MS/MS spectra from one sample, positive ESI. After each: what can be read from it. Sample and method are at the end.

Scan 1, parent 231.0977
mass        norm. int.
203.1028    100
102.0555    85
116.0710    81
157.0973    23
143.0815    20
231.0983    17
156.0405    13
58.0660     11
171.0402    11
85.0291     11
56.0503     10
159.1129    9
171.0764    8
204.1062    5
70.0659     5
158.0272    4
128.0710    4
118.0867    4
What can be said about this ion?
Ion C9H15N2O5+, likely [M+H]+ of C9H14N2O5; structure open. Likely class: Carboxylic acids and derivatives. Confidence 0.93. tR 38 s.
Peak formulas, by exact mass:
- m/z 56.0503 C3H6N+ (loss of C6H9NO5)
- m/z 58.0660 C3H8N+ (loss of C6H7NO5)
- m/z 70.0659 C4H8N+ (loss of C5H7NO5)
- m/z 85.0291 C4H5O2+ (loss of C5H10N2O3)
- m/z 102.0555 C4H8NO2+ (loss of C5H7NO3)
- m/z 116.0710 C5H10NO2+ (loss of C4H5NO3)
- m/z 118.0867 C5H12NO2+ (loss of C4H3NO3)
- m/z 128.0710 C6H10NO2+ (loss of C3H5NO3)
- m/z 143.0815 C6H11N2O2+ (loss of C3H4O3)
- m/z 157.0973 C7H13N2O2+ (loss of C2H2O3)
- m/z 159.1129 C7H15N2O2+ (loss of C2O3)
- m/z 171.0402 C6H7N2O4+ (loss of C3H8O)
- m/z 171.0764 C7H11N2O3+ (loss of C2H4O2)
- m/z 203.1028 C8H15N2O4+ (loss of CO)
- m/z 231.0983 C9H15N2O5+ precursor

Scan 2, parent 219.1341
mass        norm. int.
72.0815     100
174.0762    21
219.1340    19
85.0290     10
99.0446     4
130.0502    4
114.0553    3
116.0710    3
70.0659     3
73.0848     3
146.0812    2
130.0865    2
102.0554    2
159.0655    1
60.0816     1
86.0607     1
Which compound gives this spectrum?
Ion C9H19N2O4+, likely [M+H]+ of C9H18N2O4; structure open. Confidence 0.98. tR 38 s.
Peak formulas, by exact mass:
- m/z 72.0815 C4H10N+ (loss of C5H9NO4)
- m/z 85.0290 C4H5O2+ (loss of C5H14N2O2)
- m/z 99.0446 C5H7O2+ (loss of C4H12N2O2)
- m/z 174.0762 C7H12NO4+ (loss of C2H7N)
- m/z 219.1340 C9H19N2O4+ precursor

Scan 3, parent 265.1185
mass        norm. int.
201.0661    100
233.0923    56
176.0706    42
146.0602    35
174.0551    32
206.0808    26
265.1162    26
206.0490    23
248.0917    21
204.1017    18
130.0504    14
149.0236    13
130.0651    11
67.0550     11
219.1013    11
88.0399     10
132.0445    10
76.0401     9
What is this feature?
Ion C13H17N2O4+, likely [M+H]+ of C13H16N2O4; structure open. Confidence 0.91. tR 45 s.
Peak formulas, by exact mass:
- m/z 67.0550 C5H7+ (loss of C8H10N2O4)
- m/z 76.0401 C2H6NO2+ (loss of C11H11NO2)
- m/z 88.0399 C3H6NO2+ (loss of C10H11NO2)
- m/z 130.0504 C5H8NO3+ (loss of C8H9NO)
- m/z 130.0651 C9H8N+ (loss of C4H9NO4)
- m/z 132.0445 C8H6NO+ (loss of C5H11NO3)
- m/z 146.0602 C9H8NO+ (loss of C4H9NO3)
- m/z 149.0236 C8H5O3+ (loss of C5H12N2O)
- m/z 174.0551 C10H8NO2+ (loss of C3H9NO2)
- m/z 176.0706 C10H10NO2+ (loss of C3H7NO2)
- m/z 201.0661 C11H9N2O2+ (loss of C2H8O2)
- m/z 204.1017 C12H14NO2+ (loss of CH3NO2)
- m/z 206.0808 C11H12NO3+ (loss of C2H5NO)
- m/z 233.0923 C12H13N2O3+ (loss of CH4O)
- m/z 248.0917 C13H14NO4+ (loss of NH3)

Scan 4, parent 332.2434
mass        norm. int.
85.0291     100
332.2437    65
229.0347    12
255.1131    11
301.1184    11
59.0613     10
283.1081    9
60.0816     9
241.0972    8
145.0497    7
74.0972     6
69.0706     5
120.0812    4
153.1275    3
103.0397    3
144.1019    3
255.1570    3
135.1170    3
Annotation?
CAR 10:0;O, C17H33NO5, [M+H]+; acylcarnitine by its class-specific fragments. tR 46 s.
Peak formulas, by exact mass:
- m/z 60.0816 C3H10N+
- m/z 69.0706 C5H9+
- m/z 74.0972 C4H12N+
- m/z 85.0291 C4H5O2+
- m/z 145.0497 C6H9O4+ (loss of C11H25NO)
- m/z 332.2437 C17H34NO5+ precursor

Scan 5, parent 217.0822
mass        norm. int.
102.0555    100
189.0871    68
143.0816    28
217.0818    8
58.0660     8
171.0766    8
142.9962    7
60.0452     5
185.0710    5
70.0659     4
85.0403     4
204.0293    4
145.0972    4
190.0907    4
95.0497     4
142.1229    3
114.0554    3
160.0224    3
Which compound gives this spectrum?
Ion C8H13N2O5+, likely [M+H]+ of C8H12N2O5; structure open. Confidence 0.83. tR 47 s.
Peak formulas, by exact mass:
- m/z 58.0660 C3H8N+ (loss of C5H5NO5)
- m/z 60.0452 C2H6NO+ (loss of C6H7NO4)
- m/z 70.0659 C4H8N+ (loss of C4H5NO5)
- m/z 85.0403 C3H5N2O+ (loss of C5H8O4)
- m/z 102.0555 C4H8NO2+ (loss of C4H5NO3)
- m/z 143.0816 C6H11N2O2+ (loss of C2H2O3)
- m/z 171.0766 C7H11N2O3+ (loss of CH2O2)
- m/z 189.0871 C7H13N2O4+ (loss of CO)
- m/z 217.0818 C8H13N2O5+ precursor
Chance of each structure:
- 2-[4-(carboxymethyl)-3-oxopiperazin-1-yl]acetic acid, O=C(O)CN1CCN(CC(=O)O)C(=O)C1 as [M+H]+ 0.09
- Ethylenediaminetriacetic acid, O=C(O)CNCCN(CC(=O)O)CC(=O)O as [M+H-H2O]+ 0.03
- other 0.88

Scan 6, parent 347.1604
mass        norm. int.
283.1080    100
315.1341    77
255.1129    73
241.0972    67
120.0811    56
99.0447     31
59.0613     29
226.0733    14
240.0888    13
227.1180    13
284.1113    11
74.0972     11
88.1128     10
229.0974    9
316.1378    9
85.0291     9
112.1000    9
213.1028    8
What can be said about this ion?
Ion C18H23N2O5+, likely [M+H]+ of C18H22N2O5; structure open. Confidence 0.93. tR 47 s.
Peak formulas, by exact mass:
- m/z 59.0613 C2H7N2+
- m/z 74.0972 C4H12N+
- m/z 85.0291 C4H5O2+
- m/z 88.1128 C5H14N+
- m/z 99.0447 C5H7O2+
- m/z 120.0811 C8H10N+
- m/z 213.1028 C13H13N2O+ (loss of C5H10O4)
- m/z 226.0733 C10H12NO5+ (loss of C8H11N)
- m/z 227.1180 C14H15N2O+ (loss of C4H8O4)
- m/z 229.0974 C13H13N2O2+ (loss of C5H10O3)
- m/z 240.0888 C11H14NO5+ (loss of C7H9N)
- m/z 241.0972 C14H13N2O2+ (loss of C4H10O3)
- m/z 255.1129 C15H15N2O2+ (loss of C3H8O3)
- m/z 283.1080 C16H15N2O3+ (loss of C2H8O2)
- m/z 315.1341 C17H19N2O4+ (loss of CH4O)

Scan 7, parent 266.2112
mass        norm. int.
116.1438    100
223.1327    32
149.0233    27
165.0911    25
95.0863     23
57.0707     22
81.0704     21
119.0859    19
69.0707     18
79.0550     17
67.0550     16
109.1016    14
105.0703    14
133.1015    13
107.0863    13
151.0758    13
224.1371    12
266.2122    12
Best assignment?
The ion is C16H28NO2+. Confidence 0.96. tR 62 s.
Peak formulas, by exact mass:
- m/z 57.0707 C4H9+
- m/z 67.0550 C5H7+ (loss of C11H21NO2)
- m/z 69.0707 C5H9+ (loss of C11H19NO2)
- m/z 79.0550 C6H7+ (loss of C10H21NO2)
- m/z 81.0704 C6H9+ (loss of C10H19NO2)
- m/z 95.0863 C7H11+ (loss of C9H17NO2)
- m/z 105.0703 C8H9+ (loss of C8H19NO2)
- m/z 107.0863 C8H11+ (loss of C8H17NO2)
- m/z 109.1016 C8H13+ (loss of C8H15NO2)
- m/z 119.0859 C9H11+ (loss of C7H17NO2)
- m/z 133.1015 C10H13+ (loss of C6H15NO2)
- m/z 151.0758 C9H11O2+ (loss of C7H17N)
- m/z 165.0911 C10H13O2+ (loss of C6H15N)
- m/z 266.2122 C16H28NO2+ precursor

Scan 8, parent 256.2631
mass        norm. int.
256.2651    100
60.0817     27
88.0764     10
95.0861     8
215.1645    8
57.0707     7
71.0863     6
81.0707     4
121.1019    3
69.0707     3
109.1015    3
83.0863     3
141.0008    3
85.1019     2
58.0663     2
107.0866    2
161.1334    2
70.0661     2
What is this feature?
The ion is C16H34NO+. Confidence 1.00. tR 66 s.
Peak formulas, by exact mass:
- m/z 57.0707 C4H9+ (loss of C12H25NO)
- m/z 58.0663 C3H8N+ (loss of C13H26O)
- m/z 60.0817 C3H10N+ (loss of C13H24O)
- m/z 69.0707 C5H9+ (loss of C11H25NO)
- m/z 70.0661 C4H8N+ (loss of C12H26O)
- m/z 71.0863 C5H11+ (loss of C11H23NO)
- m/z 81.0707 C6H9+ (loss of C10H25NO)
- m/z 83.0863 C6H11+ (loss of C10H23NO)
- m/z 85.1019 C6H13+ (loss of C10H21NO)
- m/z 88.0764 C4H10NO+ (loss of C12H24)
- m/z 95.0861 C7H11+ (loss of C9H23NO)
- m/z 107.0866 C8H11+ (loss of C8H23NO)
- m/z 109.1015 C8H13+ (loss of C8H21NO)
- m/z 121.1019 C9H13+ (loss of C7H21NO)
- m/z 256.2651 C16H34NO+ precursor

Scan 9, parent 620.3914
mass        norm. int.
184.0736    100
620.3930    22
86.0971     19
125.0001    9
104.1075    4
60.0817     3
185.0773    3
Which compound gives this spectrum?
The ion is C31H59NO9P+. Confidence 0.99. tR 93 s.
Peak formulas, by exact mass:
- m/z 86.0971 C5H12N+
- m/z 125.0001 C2H6O4P+
- m/z 620.3930 C31H59NO9P+ precursor

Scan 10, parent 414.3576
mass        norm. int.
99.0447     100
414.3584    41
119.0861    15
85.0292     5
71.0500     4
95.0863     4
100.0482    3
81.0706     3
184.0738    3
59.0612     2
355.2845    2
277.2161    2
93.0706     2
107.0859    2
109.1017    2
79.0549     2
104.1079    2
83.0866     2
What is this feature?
The ion is C24H48NO4+. Confidence 0.97. tR 101 s.
Peak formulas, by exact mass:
- m/z 71.0500 C4H7O+
- m/z 85.0292 C4H5O2+
- m/z 99.0447 C5H7O2+
- m/z 119.0861 C9H11+
- m/z 414.3584 C24H48NO4+ precursor

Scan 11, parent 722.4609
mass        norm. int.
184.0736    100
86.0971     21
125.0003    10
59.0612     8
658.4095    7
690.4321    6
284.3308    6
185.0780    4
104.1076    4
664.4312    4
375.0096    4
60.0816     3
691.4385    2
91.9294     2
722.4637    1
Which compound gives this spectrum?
Lipid PC 28:2;O3 (C36H68NO11P, [M+H]+); chains and positions are not fixed. Confidence 0.95. tR 142 s.
Peak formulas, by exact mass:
- m/z 86.0971 C5H12N+
- m/z 125.0003 C2H6O4P+
- m/z 284.3308 C19H42N+
- m/z 658.4095 C34H61NO9P+ (loss of C2H8O2)
- m/z 690.4321 C35H65NO10P+ (loss of CH4O)
- m/z 722.4637 C36H69NO11P+ precursor

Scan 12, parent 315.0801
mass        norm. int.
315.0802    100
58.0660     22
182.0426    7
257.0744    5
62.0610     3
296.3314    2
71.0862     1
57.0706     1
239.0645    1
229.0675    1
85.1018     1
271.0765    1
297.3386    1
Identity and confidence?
[M+Na]+ of C10H16N2O8: EDTA, O=C(O)CN(CCN(CC(=O)O)CC(=O)O)CC(=O)O. Confidence 1.00. tR 152 s.
Peak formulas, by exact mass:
- m/z 57.0706 C4H9+
- m/z 58.0660 C3H8N+
- m/z 62.0610 C2H8NO+
- m/z 71.0862 C5H11+
- m/z 182.0426 C6H9NNaO4+ (loss of C4H7NO4)
- m/z 229.0675 C5H13N2O8+ (loss of C5H3Na)
- m/z 239.0645 C8H12N2NaO5+ (loss of C2H4O3)
- m/z 257.0744 C8H14N2NaO6+ (loss of C2H2O2)
- m/z 315.0802 C10H16N2NaO8+ precursor
Chance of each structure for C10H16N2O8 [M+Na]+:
- EDTA, O=C(O)CN(CCN(CC(=O)O)CC(=O)O)CC(=O)O 1.00
- other 0.00

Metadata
Organism or sample type: Homo sapiens
Material: plasma
Extract: chloroform/methanol (2:1)
Study: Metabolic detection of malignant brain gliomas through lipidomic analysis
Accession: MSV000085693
